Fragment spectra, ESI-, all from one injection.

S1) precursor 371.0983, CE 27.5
59.014 100 [C2H3O2-]
71.014 40 [C3H3O2-]
85.029 29 [C4H5O2-]
89.024 33 [C3H5O3-]
113.024 29 [C5H5O3-]
121.029 74 [C7H5O2-]
127.076 33
171.066 25
191.056 51
371.097 49 [C16H19O10- precursor]
Formula C16H20O10, ion [M-H]-. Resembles 6-(3-benzoyloxy-2-hydroxypropoxy)-3,4,5-trihydroxyoxane-2-carboxylic acid (O=C(OCC(O)COC1OC(C(=O)O)C(O)C(O)C1O)c1ccccc1) but not peak for peak; possibly an isomer. Compound class: Organooxygen compounds.

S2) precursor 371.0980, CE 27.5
85.029 9 [C4H5O2-]
87.009 5 [C3H3O3-]
93.034 8 [C6H5O-]
127.040 2
135.045 9 [C8H7O2-]
161.024 4
173.045 3
191.056 100 [C7H11O6-]
353.088 3
371.098 10 [C16H19O10- precursor]
Ion C16H19O10-, likely [M-H]- of C16H20O10; structure open. Likely class: Organooxygen compounds.
Candidates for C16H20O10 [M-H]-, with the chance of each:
O=C(CC(O)c1ccc(O)c(O)c1)OC1CC(O)(C(=O)O)CC(O)C1O (25%)
O=C(O)C(Cc1ccc(O)c(O)c1)OC1CC(O)(C(=O)O)CC(O)C1O (3%)
not listed (72%)

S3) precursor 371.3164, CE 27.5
59.014 100 [C2H3O2-]
92.101 2
267.269 4 [C18H35O-]
325.311 2
371.316 20 [C22H43O4- precursor]
Ion C22H43O4-, likely [M-H]- of C22H44O4; structure open.

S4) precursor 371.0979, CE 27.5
85.029 8 [C4H5O2-]
87.009 3
93.034 8 [C6H5O-]
127.040 3
135.045 8 [C8H7O2-]
161.024 3
173.045 3
191.056 100 [C7H11O6-]
353.087 3
371.098 10 [C16H19O10- precursor]
Ion C16H19O10-, likely [M-H]- of C16H20O10; structure open. Likely class: Organooxygen compounds.
Candidates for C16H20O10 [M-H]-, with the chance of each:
O=C(CC(O)c1ccc(O)c(O)c1)OC1CC(O)(C(=O)O)CC(O)C1O (25%)
O=C(O)C(Cc1ccc(O)c(O)c1)OC1CC(O)(C(=O)O)CC(O)C1O (3%)
not listed (72%)

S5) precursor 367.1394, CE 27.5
59.014 99 [C2H3O2-]
71.014 33 [C3H3O2-]
89.024 40 [C3H5O3-]
101.024 20 [C4H5O3-]
113.024 16 [C5H5O3-]
161.097 23 [C11H13O-]
205.087 62 [C12H13O3-]
247.098 34 [C14H15O4-]
307.119 14 [C16H19O6- loss of C2H4O2]
367.140 100 [C18H23O8- precursor]
Ion formula C18H23O8-; adduct and structure open.

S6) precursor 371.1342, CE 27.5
59.014 100 [C2H3O2-]
71.014 42 [C3H3O2-]
85.029 26 [C4H5O2-]
89.024 41 [C3H5O3-]
101.024 20 [C4H5O3-]
113.024 22 [C5H5O3-]
121.029 55 [C7H5O2-]
127.076 16 [C7H11O2-]
191.056 51 [C7H11O6-]
371.135 56 [C17H23O9- precursor]
Ion C17H23O9-, likely [M-H]- of C17H24O9; structure open.

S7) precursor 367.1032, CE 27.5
85.029 5 [C4H5O2-]
133.029 12 [C8H5O2-]
134.037 9
135.045 100 [C8H7O2-]
161.024 24 [C9H5O3-]
179.035 46 [C9H7O4-]
191.056 3
367.103 50 [C17H19O9- precursor]
Ion C17H19O9-, likely [M-H]- of C17H20O9; structure open.
Candidates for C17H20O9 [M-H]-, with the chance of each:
Methyl chlorogenate, COC(=O)C1(O)CC(O)C(O)C(OC(=O)C=Cc2ccc(O)c(O)c2)C1 (19%)
3-O-caffeoyl-2-(2-butyl)-2-hydroxybutanedioic acid, CCC(C)C(O)(C(=O)O)C(OC(=O)C=Cc1ccc(O)c(O)c1)C(=O)O (17%)
COC1(C(=O)O)CCC(OC(=O)C=Cc2ccc(O)c(O)c2)C(O)C1O (6%)
3-O-caffeoyl-1-methylquinic acid, COC1(C(=O)O)CC(O)C(O)C(OC(=O)C=Cc2ccc(O)c(O)c2)C1 (4%)
not listed (54%)

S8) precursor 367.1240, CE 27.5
57.034 16
59.014 100 [C2H3O2-]
71.014 14 [C3H3O2-]
87.009 36 [C3H3O3-]
89.024 12 [C3H5O3-]
99.045 20
101.024 27 [C4H5O3-]
161.045 42 [C6H9O5-]
175.024 10 [C6H7O6-]
307.104 12
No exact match. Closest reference: 4,4-dimethyl-3-[(2S,3R,4S,5S,6R)-3,4,5-trihydroxy-6-(hydroxymethyl)oxan-2-yl]oxyoxolan-2-one, CC1(C)COC(=O)C1OC1OC(CO)C(O)C(O)C1O ([M+CH3COO]- 351.1297), shifted by +15.9949 (+O). Likely C12H20O9, observed as [M+CH3COO]-. Likely change: an extra oxygen (hydroxylated or oxidized form). Treat the relationship as a lead only.

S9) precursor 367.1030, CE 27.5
67.019 7 [C4H3O-]
85.029 9 [C4H5O2-]
87.009 11 [C3H3O3-]
93.034 44 [C6H5O-]
111.045 5 [C6H7O2-]
134.037 20 [C8H6O2-•]
173.045 12 [C7H9O5- from *C1CC(O)(C(=O)O)CC(O)C1O]
191.056 100 [C7H11O6- quinate]
193.051 8 [C10H9O4- from *OC(=O)C=Cc1ccc(O)c(OC)c1]
367.103 5 [C17H19O9- precursor]
Neutral formula C17H20O9 ([M-H]-); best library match 3-O-Feruloylquinic acid, SMILES OC1C(O)CC(O)(C(=O)O)CC1OC(=O)C=Cc1ccc(O)c(OC)c1. Compound class: Organic oxygen compounds > Organooxygen compounds.

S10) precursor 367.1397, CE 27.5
148.053 100 [C9H8O2-•]
163.076 42 [C10H11O2-]
Ion C18H23O8-, likely [M-H]- of C18H24O8; structure open.

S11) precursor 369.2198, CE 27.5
61.988 3
78.959 100 [O3P-]
96.969 29 [H2O4P-]
369.220 15 [C20H34O4P- precursor]
Ion C20H34O4P-, likely [M-H]- of C20H35O4P; structure open. Likely class: Prenol lipids.
Candidates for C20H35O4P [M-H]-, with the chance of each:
CC(C)=CCCC(C)=CCCC(C)=CCCC(C)=CCOP(=O)(O)O (25%)
C=C1CCC2C(C)(C)CCCC2(C)C1CCC(C)=CCOP(=O)(O)O (in silico) (3%)
not listed (72%)

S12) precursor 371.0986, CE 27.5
59.014 100 [C2H3O2-]
71.014 35 [C3H3O2-]
85.029 27 [C4H5O2-]
89.024 28 [C3H5O3-]
113.024 27 [C5H5O3-]
121.029 81 [C7H5O2-]
127.076 36
171.066 23
191.056 42
371.097 45 [C16H19O10- precursor]
[M-H]- of C16H20O10. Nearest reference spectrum 6-(3-benzoyloxy-2-hydroxypropoxy)-3,4,5-trihydroxyoxane-2-carboxylic acid, C(O)(COC(=O)c1ccccc1)COC1OC(C(=O)O)C(O)C(O)C1O; the fit is partial, so an isomer is as likely. Class: Organic oxygen compounds > Organooxygen compounds.

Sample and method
Species named by the depositors: Nerium oleander
Instrument: Q Exactive
Study: Reference metabolome of Nerium oleander, several tissues, redundant spectra removed
